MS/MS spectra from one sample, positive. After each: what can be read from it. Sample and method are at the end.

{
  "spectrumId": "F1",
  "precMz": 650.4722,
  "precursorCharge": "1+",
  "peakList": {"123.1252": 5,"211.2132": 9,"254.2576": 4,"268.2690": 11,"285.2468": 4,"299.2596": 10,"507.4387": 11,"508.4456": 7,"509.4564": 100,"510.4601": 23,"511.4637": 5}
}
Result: The ion is C34H69NO8P+. Class: Glycerophospholipids. RT = 552 s.
Assigned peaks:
  299.2596 = C18H35O3+
  509.4564 = C32H61O4+ (loss of C2H8NO4P)

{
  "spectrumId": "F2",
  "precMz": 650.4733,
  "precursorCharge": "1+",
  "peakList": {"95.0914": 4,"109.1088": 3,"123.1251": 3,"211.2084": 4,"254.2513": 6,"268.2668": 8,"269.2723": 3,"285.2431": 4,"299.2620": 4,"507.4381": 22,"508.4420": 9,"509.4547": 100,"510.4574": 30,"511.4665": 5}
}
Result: The ion is C34H69NO8P+. Class: Glycerophospholipids. RT = 592 s.
Assigned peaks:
  254.2513 = C16H32NO+
  268.2668 = C17H34NO+

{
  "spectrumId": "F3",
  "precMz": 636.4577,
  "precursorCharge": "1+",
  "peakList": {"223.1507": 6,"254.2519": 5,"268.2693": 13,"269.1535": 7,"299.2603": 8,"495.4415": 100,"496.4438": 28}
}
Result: The ion is C33H67NO8P+. Class: Glycerophospholipids. RT = 624 s.
Assigned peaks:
  223.1507 = C17H19+
  254.2519 = C16H32NO+
  299.2603 = C18H35O3+
  495.4415 = C31H59O4+ (loss of C2H8NO4P)

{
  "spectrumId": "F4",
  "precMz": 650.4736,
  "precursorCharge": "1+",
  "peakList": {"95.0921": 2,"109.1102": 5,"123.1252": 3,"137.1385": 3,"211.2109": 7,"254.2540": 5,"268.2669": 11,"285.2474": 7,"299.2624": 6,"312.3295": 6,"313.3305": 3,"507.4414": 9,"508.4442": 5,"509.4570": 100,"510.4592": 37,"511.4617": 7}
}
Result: Likely formula C34H68NO8P ([M+H]+, ion C34H69NO8P+). Class: Glycerophospholipids. RT = 638 s.
Assigned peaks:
  268.2669 = C17H34NO+
  312.3295 = C20H42NO+
  509.4570 = C32H61O4+ (loss of C2H8NO4P)

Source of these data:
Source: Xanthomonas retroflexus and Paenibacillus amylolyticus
Mass spectrometer: microTOF LC
Study design: Two co-isolated soil bacteria, Xanthomonas retroflexus and Paenibacillus amylolyticus, were spotted on agar alone or side by side. Agar plugs across the colonies and the interaction zone were extracted and analysed by LC-MS/MS metabolomics at 24 and 48 hours to see how the interaction changes the local chemistry.
Sample metadata: medium: 50% tryptic soy agar; treatment: co-culture interaction zone; extract: pooled methanol, butanol and ethyl acetate; time: 24 h
Study: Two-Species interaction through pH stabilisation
